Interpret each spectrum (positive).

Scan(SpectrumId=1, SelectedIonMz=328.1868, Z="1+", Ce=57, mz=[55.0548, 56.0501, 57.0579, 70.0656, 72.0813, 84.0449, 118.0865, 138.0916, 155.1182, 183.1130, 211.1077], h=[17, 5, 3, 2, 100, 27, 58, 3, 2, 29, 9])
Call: Ion C15H26N3O5+, likely [M+H]+ of C15H25N3O5; structure open. Elutes at 1.6 min.
Peaks: 211.1077 = C10H15N2O3+ | 183.1130 = C9H15N2O2+ | 118.0865 = C5H12NO2+ | 84.0449 = C4H6NO+ | 72.0813 = C4H10N+ | 56.0501 = C3H6N+ | 55.0548 = C4H7+
Candidates, with the chance of each: CC(C)C(NC(=O)C(NC(=O)C1CCC(=O)N1)C(C)C)C(=O)O as [M+H]+ (in silico): 19% | Glu-Val-Val, CC(C)C(NC(=O)C(NC(=O)C(N)CCC(=O)O)C(C)C)C(=O)O as [M+H-H2O]+: 11% | not listed: 70%

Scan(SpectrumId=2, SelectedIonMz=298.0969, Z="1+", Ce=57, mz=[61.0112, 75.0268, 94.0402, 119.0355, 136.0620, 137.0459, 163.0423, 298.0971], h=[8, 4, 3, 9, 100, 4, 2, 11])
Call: C11H15N5O3S, seen as [M+H]+. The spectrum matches 5'-methylthioadenosine, O1C(CSC)C(O)C(O)C1n1cnc2c(N)ncnc21 (MSI level 2). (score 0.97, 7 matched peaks). Elutes at 0.9 min.
Peaks: 298.0971 = C11H16N5O3S+ (precursor) | 137.0459 = C5H5N4O+ | 136.0620 = C5H6N5+ protonated adenine | 119.0355 = C5H3N4+ | 94.0402 = C4H4N3+ | 75.0268 = C3H7S+ | 61.0112 = C2H5S+

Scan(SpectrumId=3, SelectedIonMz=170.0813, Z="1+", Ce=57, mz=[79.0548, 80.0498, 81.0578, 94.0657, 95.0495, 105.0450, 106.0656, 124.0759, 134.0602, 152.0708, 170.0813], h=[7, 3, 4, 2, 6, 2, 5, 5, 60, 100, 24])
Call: pyridoxine, C8H11NO3, [M+H]+, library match (level 2). SMILES Cc1ncc(CO)c(CO)c1O. Class: Organoheterocyclic compounds / Pyridines and derivatives. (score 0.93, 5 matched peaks). Elutes at 1.2 min.
Peaks: 170.0813 = C8H12NO3+ (precursor) | 152.0708 = C8H10NO2+ loss of H2O | 134.0602 = C8H8NO+ loss of 2 H2O | 124.0759 = C7H10NO+ loss of CH2O2 | 106.0656 = C7H8N+ loss of CH2O2 + H2O | 95.0495 = C6H7O+ loss of C2H5NO2 | 94.0657 = C6H8N+ loss of C2H4O3 | 80.0498 = C5H6N+ loss of C3H6O3 | 79.0548 = C6H7+ loss of C2H5NO3

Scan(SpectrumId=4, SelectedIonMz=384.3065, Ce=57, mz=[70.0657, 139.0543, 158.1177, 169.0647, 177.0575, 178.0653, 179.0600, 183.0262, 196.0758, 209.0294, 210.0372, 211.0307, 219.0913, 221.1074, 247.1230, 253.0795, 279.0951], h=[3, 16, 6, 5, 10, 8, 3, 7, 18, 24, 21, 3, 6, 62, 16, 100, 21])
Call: Unknown. Elutes at 0.9 min.

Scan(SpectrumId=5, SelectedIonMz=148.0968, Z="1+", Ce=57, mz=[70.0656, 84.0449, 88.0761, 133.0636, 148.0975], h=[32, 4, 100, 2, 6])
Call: The ion is C6H14NO3+. Elutes at 1.6 min.
Peaks: 148.0975 = C6H14NO3+ (precursor) | 88.0761 = C4H10NO+ loss of C2H4O2 | 70.0656 = C4H8N+ loss of C2H6O3

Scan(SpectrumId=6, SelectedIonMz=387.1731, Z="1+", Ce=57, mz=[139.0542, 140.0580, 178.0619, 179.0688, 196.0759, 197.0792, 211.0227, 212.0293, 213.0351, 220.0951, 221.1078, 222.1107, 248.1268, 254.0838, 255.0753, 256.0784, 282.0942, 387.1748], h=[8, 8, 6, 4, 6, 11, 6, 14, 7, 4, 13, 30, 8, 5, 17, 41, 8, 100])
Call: Unassigned. Elutes at 0.9 min.

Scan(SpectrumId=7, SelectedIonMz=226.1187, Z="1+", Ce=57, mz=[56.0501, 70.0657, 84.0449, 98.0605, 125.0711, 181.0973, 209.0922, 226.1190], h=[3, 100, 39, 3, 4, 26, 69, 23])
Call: Ion C10H16N3O3+, likely [M+H]+ of C10H15N3O3; structure open. Class: Carboxylic acids and derivatives. Elutes at 1.5 min.
Peaks: 226.1190 = C10H16N3O3+ (precursor) | 209.0922 = C10H13N2O3+ loss of NH3 | 181.0973 = C9H13N2O2+ loss of CH3NO | 125.0711 = C6H9N2O+ | 84.0449 = C4H6NO+ | 70.0657 = C4H8N+
Candidates for C10H15N3O3 [M+H]+, with the chance of each: NC(=O)CCC1NC(=O)C2CCCN2C1=O (in silico): 20% | NC(=O)C1CCC(=O)N2CCCC2C(=O)N1: 4% | NC(=O)C1CCCN1C(=O)C1CCC(=O)N1: 3% | not listed: 73%

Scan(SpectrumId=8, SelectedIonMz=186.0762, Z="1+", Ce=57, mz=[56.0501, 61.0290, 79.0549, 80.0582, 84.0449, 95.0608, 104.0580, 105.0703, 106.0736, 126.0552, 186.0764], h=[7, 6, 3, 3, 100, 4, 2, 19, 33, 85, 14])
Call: The ion is C8H12NO4+. Elutes at 0.9 min.
Peaks: 186.0764 = C8H12NO4+ (precursor) | 126.0552 = C6H8NO2+ loss of C2H4O2 | 84.0449 = C4H6NO+ | 61.0290 = C2H5O2+ | 56.0501 = C3H6N+

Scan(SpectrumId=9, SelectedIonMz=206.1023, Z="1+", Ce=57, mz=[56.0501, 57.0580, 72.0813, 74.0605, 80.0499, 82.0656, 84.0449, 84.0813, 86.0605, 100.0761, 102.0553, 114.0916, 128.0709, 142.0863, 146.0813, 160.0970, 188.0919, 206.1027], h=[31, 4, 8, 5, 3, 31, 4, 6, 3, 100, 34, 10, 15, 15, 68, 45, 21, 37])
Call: Level 3: related to the [M+H]+ ion of a known compound, CC(=O)OC(C)C(NC(C)C(O)O)C(=O)O, with -CH2O (-30.0106 Da). Formula C8H15NO5, [M+H]+. Treat the relationship as a lead only. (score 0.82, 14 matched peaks). Elutes at 1.7 min.
Peaks: 206.1027 = C8H16NO5+ (precursor) | 188.0919 = C8H14NO4+ loss of H2O | 160.0970 = C7H14NO3+ loss of CH2O2 | 146.0813 = C6H12NO3+ loss of C2H4O2 | 142.0863 = C7H12NO2+ loss of CH2O2 + H2O | 128.0709 = C6H10NO2+ loss of C2H6O3 | 102.0553 = C4H8NO2+ | 100.0761 = C5H10NO+ | 86.0605 = C4H8NO+ | 84.0813 = C5H10N+ | 84.0449 = C4H6NO+ | 82.0656 = C5H8N+ | 74.0605 = C3H8NO+ | 56.0501 = C3H6N+

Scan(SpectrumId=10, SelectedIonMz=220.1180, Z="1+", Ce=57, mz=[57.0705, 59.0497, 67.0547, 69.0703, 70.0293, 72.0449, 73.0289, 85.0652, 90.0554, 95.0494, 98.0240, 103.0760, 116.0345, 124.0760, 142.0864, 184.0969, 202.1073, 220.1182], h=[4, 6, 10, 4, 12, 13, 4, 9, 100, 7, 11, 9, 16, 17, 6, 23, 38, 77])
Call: Putatively pantothenic acid (C9H17NO5, [M+H]+): CC(C)(CO)C(O)C(=O)NCCC(=O)O. Class: Organooxygen compounds. Elutes at 1.0 min.
Peaks: 220.1182 = C9H18NO5+ (precursor) | 202.1073 = C9H16NO4+ loss of H2O | 184.0969 = C9H14NO3+ loss of 2 H2O | 142.0864 = C7H12NO2+ loss of C2H6O3 | 124.0760 = C7H10NO+ loss of C2H8O4 | 116.0345 = C4H6NO3+ (piece *C(=O)NCCC(=O)O) | 103.0760 = C5H11O2+ (piece *C(O)C(C)(C)CO) | 98.0240 = C4H4NO2+ | 95.0494 = C6H7O+ | 90.0554 = C3H8NO2+ | 85.0652 = C5H9O+ | 73.0289 = C3H5O2+ | 72.0449 = C3H6NO+ | 70.0293 = C3H4NO+ | 69.0703 = C5H9+ | 67.0547 = C5H7+ | 59.0497 = C3H7O+ | 57.0705 = C4H9+

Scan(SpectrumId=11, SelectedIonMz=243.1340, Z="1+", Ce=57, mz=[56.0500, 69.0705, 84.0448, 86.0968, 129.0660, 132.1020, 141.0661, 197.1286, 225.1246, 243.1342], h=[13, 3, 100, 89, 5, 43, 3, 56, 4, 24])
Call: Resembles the [M+H]+ spectrum of Pyroglutamylvaline (CC(C)C(NC(=O)C1CCC(=O)N1)C(=O)O, m/z 229.1183); the precursor differs by +CH2. Formula C11H18N2O4, [M+H]+. Reads as one more CH2 (methylated form or homolog). The scaffold is a hypothesis. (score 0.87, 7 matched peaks). Elutes at 1.6 min.
Peaks: 243.1342 = C11H19N2O4+ (precursor) | 225.1246 = C11H17N2O3+ loss of H2O | 197.1286 = C10H17N2O2+ loss of CH2O2 | 132.1020 = C6H14NO2+ | 129.0660 = C5H9N2O2+ | 86.0968 = C5H12N+ | 84.0448 = C4H6NO+ | 69.0705 = C5H9+ | 56.0500 = C3H6N+

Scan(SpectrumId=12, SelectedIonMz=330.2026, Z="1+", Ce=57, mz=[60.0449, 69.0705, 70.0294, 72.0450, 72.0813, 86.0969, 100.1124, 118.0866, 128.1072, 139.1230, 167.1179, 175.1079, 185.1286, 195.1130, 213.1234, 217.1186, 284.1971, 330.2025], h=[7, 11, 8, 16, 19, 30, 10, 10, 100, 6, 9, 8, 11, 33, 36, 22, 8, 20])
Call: Ion C15H28N3O5+, likely [M+H]+ of C15H27N3O5; structure open. Class: Carboxylic acids and derivatives. Elutes at 1.0 min.
Peaks: 330.2025 = C15H28N3O5+ (precursor) | 284.1971 = C14H26N3O3+ loss of CH2O2 | 217.1186 = C9H17N2O4+ | 213.1234 = C10H17N2O3+ | 195.1130 = C10H15N2O2+ | 185.1286 = C9H17N2O2+ | 175.1079 = C7H15N2O3+ | 167.1179 = C9H15N2O+ | 139.1230 = C8H15N2+ | 128.1072 = C7H14NO+ | 118.0866 = C5H12NO2+ | 100.1124 = C6H14N+ | 86.0969 = C5H12N+ | 72.0813 = C4H10N+ | 72.0450 = C3H6NO+ | 70.0294 = C3H4NO+ | 69.0705 = C5H9+ | 60.0449 = C2H6NO+

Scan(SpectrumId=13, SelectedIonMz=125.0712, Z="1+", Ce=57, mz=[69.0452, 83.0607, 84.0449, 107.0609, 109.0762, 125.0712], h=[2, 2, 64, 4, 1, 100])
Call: The ion is C6H9N2O+. Elutes at 1.7 min.
Peaks: 125.0712 = C6H9N2O+ (precursor) | 107.0609 = C6H7N2+ loss of H2O | 84.0449 = C4H6NO+ loss of C2H3N

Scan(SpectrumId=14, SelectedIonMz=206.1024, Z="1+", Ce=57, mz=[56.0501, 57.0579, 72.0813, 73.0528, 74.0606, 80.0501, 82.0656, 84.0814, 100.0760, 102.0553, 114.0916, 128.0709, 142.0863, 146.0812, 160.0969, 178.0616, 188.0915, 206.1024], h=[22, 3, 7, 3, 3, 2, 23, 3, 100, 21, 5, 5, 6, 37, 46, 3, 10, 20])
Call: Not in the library, but it fragments like a known compound (CC(=O)OC(C)C(NC(C)C(O)O)C(=O)O) offset by -30.0106 = -CH2O. That gives C8H15NO5 ([M+H]+). The formula is firmer than the structure. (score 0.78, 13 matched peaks). Elutes at 1.3 min.
Peaks: 206.1024 = C8H16NO5+ (precursor) | 188.0915 = C8H14NO4+ loss of H2O | 160.0969 = C7H14NO3+ loss of CH2O2 | 146.0812 = C6H12NO3+ loss of C2H4O2 | 142.0863 = C7H12NO2+ loss of CH2O2 + H2O | 128.0709 = C6H10NO2+ loss of C2H6O3 | 102.0553 = C4H8NO2+ | 100.0760 = C5H10NO+ | 84.0814 = C5H10N+ | 82.0656 = C5H8N+ | 74.0606 = C3H8NO+ | 56.0501 = C3H6N+

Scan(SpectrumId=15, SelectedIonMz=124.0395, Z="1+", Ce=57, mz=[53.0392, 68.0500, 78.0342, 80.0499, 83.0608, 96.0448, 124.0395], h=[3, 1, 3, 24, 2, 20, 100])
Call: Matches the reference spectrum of nicotinic acid. Formula C6H5NO2, ion [M+H]+, structure O=C(O)c1cccnc1. Ambiguous: Isonicotinic acid (O=C(O)c1ccncc1) fits too. (Organoheterocyclic compounds / Pyridines and derivatives). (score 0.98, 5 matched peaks). Elutes at 1.0 min.
Peaks: 124.0395 = C6H6NO2+ (precursor) | 96.0448 = C5H6NO+ loss of CO | 80.0499 = C5H6N+ loss of CO2 | 78.0342 = C5H4N+ loss of CH2O2 | 68.0500 = C4H6N+ loss of C2O2 | 53.0392 = C4H5+ loss of C2HNO2

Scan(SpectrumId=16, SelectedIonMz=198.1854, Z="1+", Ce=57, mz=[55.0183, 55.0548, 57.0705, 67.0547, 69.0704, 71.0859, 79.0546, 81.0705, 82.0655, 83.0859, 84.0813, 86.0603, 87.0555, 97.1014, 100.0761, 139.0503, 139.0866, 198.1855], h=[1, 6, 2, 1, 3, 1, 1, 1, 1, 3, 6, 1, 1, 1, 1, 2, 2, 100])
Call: C12H23NO, [M+H]+: Azacyclotridecan-2-one or an isomer (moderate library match). C1CCCCCCNC(=O)CCCC1 Could also be N-Octyl-2-pyrrolidone (CCCCCCCCN1CCCC1=O). Elutes at 1.2 min.
Peaks: 198.1855 = C12H24NO+ (precursor) | 100.0761 = C5H10NO+ loss of C7H14 | 97.1014 = C7H13+ | 86.0603 = C4H8NO+ | 84.0813 = C5H10N+ | 83.0859 = C6H11+ | 82.0655 = C5H8N+ | 81.0705 = C6H9+ | 79.0546 = C6H7+ | 71.0859 = C5H11+ | 69.0704 = C5H9+ | 67.0547 = C5H7+ | 57.0705 = C4H9+ | 55.0548 = C4H7+ | 55.0183 = C3H3O+

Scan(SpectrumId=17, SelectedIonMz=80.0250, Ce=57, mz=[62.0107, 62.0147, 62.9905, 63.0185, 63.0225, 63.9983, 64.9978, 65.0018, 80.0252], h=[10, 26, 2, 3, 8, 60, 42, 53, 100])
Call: No annotation. Elutes at 0.9 min.

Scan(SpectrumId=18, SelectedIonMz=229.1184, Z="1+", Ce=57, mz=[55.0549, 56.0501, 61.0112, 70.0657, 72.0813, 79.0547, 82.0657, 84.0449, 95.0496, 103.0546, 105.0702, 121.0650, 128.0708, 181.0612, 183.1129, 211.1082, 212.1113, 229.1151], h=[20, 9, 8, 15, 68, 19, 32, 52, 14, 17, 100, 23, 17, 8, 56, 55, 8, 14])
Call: Ion C10H17N2O4+, likely [M+H]+ of C10H16N2O4; structure open. Class: Carboxylic acids and derivatives. Elutes at 1.1 min.
Peaks: 211.1082 = C10H15N2O3+ loss of H2O | 183.1129 = C9H15N2O2+ loss of CH2O2 | 181.0612 = C8H9N2O3+ loss of C2H8O | 128.0708 = C6H10NO2+ | 121.0650 = C8H9O+ | 105.0702 = C8H9+ | 103.0546 = C8H7+ | 95.0496 = C6H7O+ | 84.0449 = C4H6NO+ | 82.0657 = C5H8N+ | 79.0547 = C6H7+ | 72.0813 = C4H10N+ | 70.0657 = C4H8N+ | 56.0501 = C3H6N+ | 55.0549 = C4H7+

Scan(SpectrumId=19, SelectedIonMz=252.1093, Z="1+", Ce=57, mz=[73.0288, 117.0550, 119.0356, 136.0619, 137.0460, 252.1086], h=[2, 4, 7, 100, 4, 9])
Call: Deoxyadenosine, C10H13N5O3, [M+H]+, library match (level 2). SMILES Nc1ncnc2c1ncn2C1CC(O)C(CO)O1 The isomer 5'-deoxyadenosine (CC1OC(n2cnc3c(N)ncnc32)C(O)C1O) fits about as well. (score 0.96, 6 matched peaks). Elutes at 1.4 min.
Peaks: 252.1086 = C10H14N5O3+ (precursor) | 137.0460 = C5H5N4O+ | 136.0619 = C5H6N5+ | 119.0356 = C5H3N4+ | 73.0288 = C3H5O2+

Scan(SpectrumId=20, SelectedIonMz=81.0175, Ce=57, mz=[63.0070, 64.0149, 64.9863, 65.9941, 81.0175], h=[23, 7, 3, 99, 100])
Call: Unknown. Elutes at 0.9 min.

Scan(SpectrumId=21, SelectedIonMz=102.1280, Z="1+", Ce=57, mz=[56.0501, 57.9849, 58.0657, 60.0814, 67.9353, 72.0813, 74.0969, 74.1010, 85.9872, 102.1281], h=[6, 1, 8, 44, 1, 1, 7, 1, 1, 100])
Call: The ion is C6H16N+. Class: Organonitrogen compounds. Elutes at 1.1 min.
Peaks: 102.1281 = C6H16N+ (precursor) | 74.0969 = C4H12N+ loss of C2H4 | 60.0814 = C3H10N+ loss of C3H6 | 58.0657 = C3H8N+ loss of C3H8

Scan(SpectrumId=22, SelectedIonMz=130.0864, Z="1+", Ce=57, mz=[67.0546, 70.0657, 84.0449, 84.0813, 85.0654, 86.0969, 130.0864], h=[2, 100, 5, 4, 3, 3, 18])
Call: The ion is C6H12NO2+. Elutes at 1.5 min.
Peaks: 130.0864 = C6H12NO2+ (precursor) | 84.0813 = C5H10N+ loss of CH2O2 | 84.0449 = C4H6NO+ loss of C2H6O | 70.0657 = C4H8N+ loss of C2H4O2
Candidates for C6H11NO2 [M+H]+, with the chance of each: O=C(O)CC1CCCN1: 11% | not listed: 89%

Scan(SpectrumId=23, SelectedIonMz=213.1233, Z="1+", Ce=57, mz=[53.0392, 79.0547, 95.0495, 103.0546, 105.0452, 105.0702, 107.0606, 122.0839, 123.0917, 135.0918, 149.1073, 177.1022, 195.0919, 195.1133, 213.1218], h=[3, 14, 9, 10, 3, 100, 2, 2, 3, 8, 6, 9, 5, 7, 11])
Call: The ion is C10H17N2O3+. Elutes at 0.8 min.
Peaks: 213.1218 = C10H17N2O3+ (precursor) | 195.1133 = C10H15N2O2+ loss of H2O | 177.1022 = C10H13N2O+ loss of 2 H2O | 149.1073 = C9H13N2+ loss of CH2O2 + H2O | 135.0918 = C8H11N2+ loss of C2H6O3 | 105.0702 = C8H9+ | 103.0546 = C8H7+ | 95.0495 = C6H7O+ | 79.0547 = C6H7+

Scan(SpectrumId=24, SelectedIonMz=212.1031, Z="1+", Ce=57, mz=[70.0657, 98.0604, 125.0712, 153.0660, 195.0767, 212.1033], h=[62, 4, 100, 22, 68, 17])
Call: The ion is C9H14N3O3+. May be an in-source fragment. Elutes at 1.4 min.
Peaks: 212.1033 = C9H14N3O3+ (precursor) | 195.0767 = C9H11N2O3+ loss of NH3 | 153.0660 = C7H9N2O2+ loss of C2H5NO | 125.0712 = C6H9N2O+ loss of C3H5NO2 | 70.0657 = C4H8N+

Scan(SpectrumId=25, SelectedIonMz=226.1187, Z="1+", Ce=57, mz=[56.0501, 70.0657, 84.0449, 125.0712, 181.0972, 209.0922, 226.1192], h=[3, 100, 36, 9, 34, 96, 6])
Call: Ion C10H16N3O3+, likely [M+H]+ of C10H15N3O3; structure open. Class: Carboxylic acids and derivatives. Elutes at 1.1 min.
Peaks: 226.1192 = C10H16N3O3+ (precursor) | 209.0922 = C10H13N2O3+ loss of NH3 | 181.0972 = C9H13N2O2+ loss of CH3NO | 125.0712 = C6H9N2O+ | 84.0449 = C4H6NO+ | 70.0657 = C4H8N+
Candidates for C10H15N3O3 [M+H]+, with the chance of each: NC(=O)CCC1NC(=O)C2CCCN2C1=O (in silico): 20% | NC(=O)C1CCC(=O)N2CCCC2C(=O)N1: 4% | NC(=O)C1CCCN1C(=O)C1CCC(=O)N1: 3% | not listed: 73%

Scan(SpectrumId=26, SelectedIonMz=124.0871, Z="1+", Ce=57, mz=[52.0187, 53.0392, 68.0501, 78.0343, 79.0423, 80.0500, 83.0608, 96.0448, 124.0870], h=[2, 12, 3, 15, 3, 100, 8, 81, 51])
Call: Ion C6H10N3+, likely [M+H]+ of C6H9N3; structure open. Elutes at 1.0 min.
Peaks: 124.0870 = C6H10N3+ (precursor) | 83.0608 = C4H7N2+ loss of C2H3N | 80.0500 = C5H6N+ loss of CH4N2 | 78.0343 = C5H4N+ loss of CH6N2 | 53.0392 = C4H5+ loss of C2H5N3
Candidates for C6H9N3 [M+H]+, with the chance of each: benzene-1,3,5-triamine, Nc1cc(N)cc(N)c1: 12% | 2,5-dimethylpyrimidin-4-amine, Cc1ncc(C)c(N)n1: 5% | 2-amino-4,6-dimethylpyrimidine, Cc1cc(C)nc(N)n1: 4% | not listed: 79%

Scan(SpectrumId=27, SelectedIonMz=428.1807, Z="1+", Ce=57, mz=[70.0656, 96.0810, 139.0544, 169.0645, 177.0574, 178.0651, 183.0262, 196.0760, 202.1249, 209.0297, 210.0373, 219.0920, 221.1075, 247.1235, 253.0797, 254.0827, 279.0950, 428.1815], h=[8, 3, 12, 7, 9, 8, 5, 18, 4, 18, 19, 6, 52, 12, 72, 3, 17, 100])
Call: No annotation. Elutes at 0.8 min.

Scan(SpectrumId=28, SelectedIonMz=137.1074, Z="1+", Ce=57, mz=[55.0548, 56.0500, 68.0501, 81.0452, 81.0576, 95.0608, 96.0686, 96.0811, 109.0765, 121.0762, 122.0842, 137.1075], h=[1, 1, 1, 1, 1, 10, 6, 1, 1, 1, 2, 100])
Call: The ion is C8H13N2+. Elutes at 1.2 min.
Peaks: 137.1075 = C8H13N2+ (precursor) | 122.0842 = C7H10N2+• | 121.0762 = C7H9N2+ loss of CH4 | 109.0765 = C6H9N2+ loss of C2H4 | 96.0811 = C6H10N+ loss of C2H3N | 95.0608 = C5H7N2+ loss of C3H6 | 81.0452 = C4H5N2+ loss of C4H8 | 68.0501 = C4H6N+ loss of C4H7N | 56.0500 = C3H6N+ loss of C5H7N | 55.0548 = C4H7+ loss of C4H6N2

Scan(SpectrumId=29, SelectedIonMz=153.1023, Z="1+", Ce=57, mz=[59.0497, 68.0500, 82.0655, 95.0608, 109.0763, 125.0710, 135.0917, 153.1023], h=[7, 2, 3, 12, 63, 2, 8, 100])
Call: The ion is C8H13N2O+. Elutes at 1.6 min.
Peaks: 153.1023 = C8H13N2O+ (precursor) | 135.0917 = C8H11N2+ loss of H2O | 109.0763 = C6H9N2+ loss of C2H4O | 95.0608 = C5H7N2+ loss of C3H6O | 82.0655 = C5H8N+ loss of C3H5NO | 59.0497 = C3H7O+ loss of C5H6N2

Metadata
Mass spectrometer: Thermo Q Exactive HF hybrid Orbitrap
Treatment: Quetiapinefumarate
Material: bacterial growth medium
Run type: medium control
Medium: Brain Heart Infusion
Dose: 20 µM
Title: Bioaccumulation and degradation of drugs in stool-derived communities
